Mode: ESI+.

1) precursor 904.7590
- (88.1129,55)
- (184.0719,211)
- (277.2162,63) (C18H29O2+)
- (467.3725,75) (C28H51O5+)
- (489.3552,89) (C30H49O5+)
- (491.3730,92) (C30H51O5+)
- (507.3998,75)
- (531.4004,89)
- (575.4990,541)
- (577.5138,87)
- (587.4654,201) (C37H63O5+)
- (589.4836,294) (C37H65O5+)
- (613.4798,638)
- (615.4971,106) (C39H67O5+)
- (745.5943,317) (C46H81O7+)
- (769.6290,131)
- (851.7094,331) (C55H95O6+)
- (869.7205,999) (C55H97O7+)
Best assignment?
C55H102NO8+; most likely C55H98O8 as [M+NH4]+. No structure assigned. It comes off at 8.5 min.

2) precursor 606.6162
- (266.2845,206) (C18H36N+)
- (284.2939,40) (C18H38NO+)
- (340.3579,73) (C22H46NO+)
- (588.6074,278) (C40H78NO+)
- (604.6800,6)
- (606.6169,999) (C40H80NO2+ (precursor))
Identity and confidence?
The ion is C40H80NO2+. It comes off at 8.5 min.

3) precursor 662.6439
- (266.2845,26)
- (278.2839,300) (C19H36N+)
- (296.2941,44) (C19H38NO+)
- (440.3815,27)
- (626.6226,85) (C43H80NO+)
- (644.6323,999) (C43H82NO2+)
- (662.6418,312) (C43H84NO3+ (precursor))
Identity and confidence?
The ion is C43H84NO3+. It comes off at 8.6 min.

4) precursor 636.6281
- (252.2680,51) (C17H34N+)
- (264.2684,420) (C18H34N+)
- (282.2788,83) (C18H36NO+)
- (588.6060,35)
- (600.6066,135) (C41H78NO+)
- (618.6165,999) (C41H80NO2+)
- (636.6271,289) (C41H82NO3+ (precursor))
What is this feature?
Head-group and chain ions give ceramide: Cer 18:1;O2/23:0, C41H81NO3, [M+H]+. It comes off at 8.6 min.

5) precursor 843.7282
- (184.0722,168)
- (572.4803,6)
- (598.4863,15)
- (808.6985,9) (C49H95NO5P+)
- (825.6863,6)
- (826.7003,123)
- (841.0333,8)
- (843.7269,999) (C49H100N2O6P+ (precursor))
Identity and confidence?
sphingomyelin; SM 44:1;O2; C49H99N2O6P; [M+H]+. It comes off at 8.6 min.

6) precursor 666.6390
- (252.2679,35)
- (264.2686,231) (C18H34N+)
- (282.2809,30)
- (367.3150,26)
- (369.3578,29)
- (384.3811,28)
- (618.6175,82) (C41H80NO2+)
- (630.6186,276) (C42H80NO2+)
- (631.5606,203)
- (631.6487,25)
- (648.6282,999) (C42H82NO3+)
- (649.5793,25)
- (649.6201,21)
- (649.6611,22)
- (666.6356,447) (C42H84NO4+ (precursor))
Identity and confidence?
[M+H]+ of Cer 42:1;O3, C42H83NO4. It comes off at 8.6 min.

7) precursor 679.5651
- (287.2733,23)
- (293.2095,153)
- (311.2225,151) (C18H31O4+)
- (369.3515,999) (C27H45+)
- (493.4327,20)
- (644.5810,24)
- (679.5649,257) (C45H75O4+ (precursor))
What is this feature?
The ion is C45H75O4+. It comes off at 8.6 min.

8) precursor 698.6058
- (147.1163,20)
- (161.1327,24)
- (243.2106,23)
- (295.2246,33)
- (367.3352,24)
- (369.3509,999) (C27H45+)
- (370.3556,128)
- (371.3584,95)
- (563.4791,23)
- (645.5580,51) (C45H73O2+)
- (663.5695,101) (C45H75O3+)
- (681.5715,54)
- (698.6037,285) (C45H80NO4+ (precursor))
Which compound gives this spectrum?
C45H80NO4+; most likely C45H76O4 as [M+NH4]+. No structure assigned. It comes off at 8.7 min.

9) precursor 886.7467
- (261.2218,20)
- (571.4702,63) (C37H63O4+)
- (573.4858,81) (C37H65O4+)
- (575.4984,20)
- (595.4711,43)
- (597.4850,116) (C39H65O4+)
- (833.6970,37)
- (851.7084,999) (C55H95O6+)
- (886.7433,373) (C55H100NO7+ (precursor))
Identity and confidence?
Tentative composition C55H100NO7+. It comes off at 8.7 min.

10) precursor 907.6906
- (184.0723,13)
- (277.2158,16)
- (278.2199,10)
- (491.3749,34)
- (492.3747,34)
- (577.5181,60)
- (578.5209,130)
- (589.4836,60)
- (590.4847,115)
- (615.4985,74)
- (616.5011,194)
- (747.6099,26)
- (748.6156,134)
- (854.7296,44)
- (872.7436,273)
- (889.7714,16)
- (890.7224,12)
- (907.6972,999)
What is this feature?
Unassigned. It comes off at 8.7 min.

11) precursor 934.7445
- (283.2067,28)
- (337.2722,34)
- (571.4709,24)
- (573.4841,359) (C35H66NaO4+)
- (597.4856,146)
- (599.5018,265)
- (616.4993,34)
- (617.5064,45)
- (619.4664,98)
- (621.4849,42)
- (645.4808,31)
- (775.6318,32)
- (881.6981,24)
- (881.7407,22)
- (899.7087,999)
- (916.7252,32)
What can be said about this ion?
The ion is C57H101NNaO7+. Another ion of the same compound would help confirm this. It comes off at 8.7 min.

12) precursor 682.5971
- (239.2369,9)
- (265.2509,13)
- (381.2998,31) (C23H41O4+)
- (383.3153,368) (C23H43O4+)
- (409.3308,411) (C25H45O4+)
- (411.3452,41) (C25H47O4+)
- (437.3615,63) (C27H49O4+)
- (465.3939,35) (C29H53O4+)
- (493.4225,17)
- (495.4391,11)
- (521.4564,24) (C33H61O4+)
- (549.4858,87) (C35H65O4+)
- (577.5191,364) (C37H69O4+)
- (605.5563,11)
- (664.6605,22)
- (665.4479,12)
- (665.5679,14)
- (682.5960,999) (C41H80NO6+ (precursor))
What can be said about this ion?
Level 3: TG 38:1 | C41H76O6 | [M+NH4]+. It comes off at 8.8 min.

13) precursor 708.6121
- (59.0646,867)
- (263.2363,63) (C18H31O+)
- (264.2669,58)
- (409.3306,482) (C25H45O4+)
- (411.3460,999) (C25H47O4+)
- (435.3448,680) (C27H47O4+)
- (437.3605,171) (C27H49O4+)
- (463.3780,347) (C29H51O4+)
- (465.3884,48)
- (491.4068,308)
- (519.4406,233) (C33H59O4+)
- (521.4537,104)
- (547.4736,283) (C35H63O4+)
- (575.4991,731)
- (603.5318,184) (C39H71O4+)
- (632.6310,270)
- (650.6374,85)
- (691.5872,62) (C43H79O6+)
Identity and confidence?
The ion is C43H82NO6+. It comes off at 8.8 min.

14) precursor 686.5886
- (147.1139,27)
- (161.1311,36)
- (243.2157,32)
- (301.2171,56) (C20H29O2+)
- (317.2099,35)
- (318.2155,41)
- (367.3331,64)
- (369.3505,999) (C27H45+)
- (651.5701,21)
- (651.5949,37)
- (669.5601,324) (C47H73O2+)
Which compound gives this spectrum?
Fragments are those of a cholesteryl ester. Mass fits CE 20:6, C47H72O2, as [M+NH4]+. It comes off at 8.9 min.

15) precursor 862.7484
- (243.2114,26)
- (261.2217,85) (C18H29O+)
- (545.4547,130) (C35H61O4+)
- (549.4855,210) (C35H65O4+)
- (571.4708,93)
- (573.4861,75) (C37H65O4+)
- (599.5020,185)
- (809.7031,70) (C53H93O5+)
- (827.7089,999) (C53H95O6+)
- (862.7457,378) (C53H100NO7+ (precursor))
What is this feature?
C53H100NO7+; most likely C53H96O7 as [M+NH4]+. No structure assigned. It comes off at 8.9 min.

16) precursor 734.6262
- (261.2218,17) (C18H29O+)
- (317.2457,6)
- (435.3472,122) (C27H47O4+)
- (437.3622,176) (C27H49O4+)
- (439.3773,157) (C27H51O4+)
- (461.3582,20)
- (463.3782,32) (C29H51O4+)
- (489.3933,78) (C31H53O4+)
- (491.4057,12)
- (517.4228,180) (C33H57O4+)
- (519.4330,14)
- (545.4528,48)
- (547.4722,31) (C35H63O4+)
- (573.4869,43) (C37H65O4+)
- (601.5168,108) (C39H69O4+)
- (699.5944,14) (C45H79O5+)
- (717.6038,59) (C45H81O6+)
- (734.6265,999) (C45H84NO6+ (precursor))
What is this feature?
Lipid: TG 42:3 (C45H80O6, [M+NH4]+). It comes off at 8.9 min.

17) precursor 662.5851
- (147.1165,21)
- (161.1325,25)
- (233.2263,23)
- (264.2675,39)
- (367.3360,62) (C27H43+)
- (369.3513,999) (C27H45+)
- (382.3234,58)
- (627.6085,35)
- (644.6342,121)
- (645.5587,431) (C45H73O2+)
- (662.5797,486)
Best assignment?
[M+NH4]+ of CE 18:4, C45H72O2 (rule-based lipid annotation). The chain is known only by its carbons and double bonds. It comes off at 8.9 min.

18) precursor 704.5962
- (147.1163,23)
- (161.1323,29)
- (243.2107,20)
- (301.2157,56) (C20H29O2+)
- (367.3360,45) (C27H43+)
- (369.3514,999) (C27H45+)
- (669.5577,272) (C47H73O2+)
- (704.5894,225)
What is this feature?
[M+NH4]+ of CE 20:5;O, C47H74O3. It comes off at 8.9 min.

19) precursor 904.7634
- (293.2114,59) (C18H29O3+)
- (577.5179,250) (C37H69O4+)
- (605.4760,247) (C37H65O6+)
- (631.4919,420) (C39H67O6+)
- (869.7141,67)
- (887.5635,12)
- (887.7287,94)
- (904.7565,999) (C55H102NO8+ (precursor))
Best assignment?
[M+NH4]+ of C55H98O8. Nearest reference: TG 52:4;O2; the fit is partial. It comes off at 9.0 min.

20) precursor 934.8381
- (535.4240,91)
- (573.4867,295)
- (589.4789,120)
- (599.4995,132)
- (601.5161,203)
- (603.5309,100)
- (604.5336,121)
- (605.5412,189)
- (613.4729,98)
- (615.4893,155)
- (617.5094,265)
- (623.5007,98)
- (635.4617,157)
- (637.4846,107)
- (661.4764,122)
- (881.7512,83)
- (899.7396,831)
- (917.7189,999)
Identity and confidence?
Unassigned. It comes off at 9.0 min.

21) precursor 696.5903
- (161.1321,28)
- (243.2085,20)
- (275.2010,20)
- (293.2119,97) (C18H29O3+)
- (311.2210,115) (C18H31O4+)
- (369.3507,968) (C27H45+)
- (370.3553,63)
- (397.3332,44) (C24H45O4+)
- (423.3508,29)
- (577.5193,20)
- (581.5401,96)
- (661.5957,40)
- (678.6743,46)
- (679.5608,46)
- (696.5925,999) (C45H78NO4+ (precursor))
What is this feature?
C45H78NO4+; most likely C45H74O4 as [M+NH4]+. No structure assigned. Class: Steroids and steroid derivatives. It comes off at 9.0 min.

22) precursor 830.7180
- (88.1149,400)
- (132.1388,50) (C7H18NO+)
- (184.0730,109)
- (519.4384,716) (C33H59O4+)
- (533.4150,45)
- (535.4385,42) (C33H59O5+)
- (545.4578,77) (C35H61O4+)
- (547.4703,72) (C35H63O4+)
- (571.4763,121)
- (573.4883,213) (C37H65O4+)
- (574.4877,46)
- (599.5047,999) (C39H67O4+)
- (601.5133,266)
- (699.5311,36)
- (743.5736,37)
- (813.6052,39)
- (813.6495,285)
- (828.0714,46)
Identity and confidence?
Lipid: TG 49:4 (C52H92O6, [M+NH4]+). It comes off at 9.0 min.

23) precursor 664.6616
- (252.2686,21)
- (264.2681,242) (C18H34N+)
- (278.2848,115) (C19H36N+)
- (282.2791,42) (C18H36NO+)
- (292.2988,34)
- (369.3517,95)
- (616.6359,27)
- (628.6360,103) (C43H82NO+)
- (646.6473,999) (C43H84NO2+)
- (647.5750,20)
- (664.6578,308) (C43H86NO3+ (precursor))
What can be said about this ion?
The ion is C43H86NO3+. It comes off at 9.0 min.

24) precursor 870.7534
- (261.2208,22)
- (571.4694,37)
- (573.4872,48) (C37H65O4+)
- (575.5027,91) (C37H67O4+)
- (577.5193,22)
- (597.4834,135)
- (599.5037,25)
- (835.7089,42)
- (853.7250,999) (C55H97O6+)
Which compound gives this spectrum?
C55H100NO6+; most likely C55H96O6 as [M+NH4]+. No structure assigned. It comes off at 9.0 min.

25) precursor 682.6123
- (279.2314,30)
- (367.3360,301) (C27H43+)
- (369.3513,999) (C27H45+)
- (647.5734,220) (C45H75O2+)
- (664.5992,25)
- (682.6111,117) (C45H80NO3+ (precursor))
Annotation?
[M+NH4]+ of CE 18:2;O, C45H76O3. It comes off at 9.1 min.

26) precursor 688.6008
- (147.1170,20)
- (161.1328,25)
- (243.2102,20)
- (303.2313,36)
- (367.3345,32)
- (369.3509,999) (C27H45+)
- (671.5742,285) (C47H75O2+)
Which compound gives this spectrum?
[M+NH4]+ of CE 20:5, C47H74O2 (rule-based lipid annotation). It comes off at 9.1 min.

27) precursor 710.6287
- (369.3512,22) (C27H45+)
- (370.3545,16)
- (371.3590,21)
- (372.3591,16)
- (411.3461,311) (C25H47O4+)
- (437.3610,343) (C27H49O4+)
- (439.3760,109) (C27H51O4+)
- (465.3917,171) (C29H53O4+)
- (467.4085,33) (C29H55O4+)
- (493.4225,143)
- (495.4408,25) (C31H59O4+)
- (521.4539,119) (C33H61O4+)
- (523.4716,44) (C33H63O4+)
- (549.4877,161) (C35H65O4+)
- (577.5177,221) (C37H69O4+)
- (675.5770,14)
- (693.5984,17)
- (710.6265,999) (C43H84NO6+ (precursor))
What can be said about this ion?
triacylglycerol; TG 40:1; C43H80O6; [M+NH4]+. Sum composition; the individual chains are not resolved. It comes off at 9.1 min.

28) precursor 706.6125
- (147.1174,26)
- (161.1331,34)
- (243.2109,28)
- (287.2742,20)
- (303.2322,65) (C20H31O2+)
- (367.3365,78) (C27H43+)
- (369.3511,999) (C27H45+)
- (671.5741,233) (C47H75O2+)
- (706.6109,119) (C47H80NO3+ (precursor))
Best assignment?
[M+NH4]+ of CE 20:4;O, C47H76O3. It comes off at 9.2 min.

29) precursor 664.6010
- (147.1173,21)
- (161.1328,25)
- (279.2315,21)
- (367.3359,102) (C27H43+)
- (369.3511,999) (C27H45+)
- (647.5757,191) (C45H75O2+)
- (664.6021,272) (C45H78NO2+ (precursor))
What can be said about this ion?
Lipid: CE 18:3 (C45H74O2, [M+NH4]+). It comes off at 9.2 min.

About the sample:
Sample: run type: pooled QC
Study: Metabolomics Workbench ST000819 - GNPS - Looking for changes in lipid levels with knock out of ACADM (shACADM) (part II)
Keywords: Metabolomics Workbench, ST000819, MS analysis
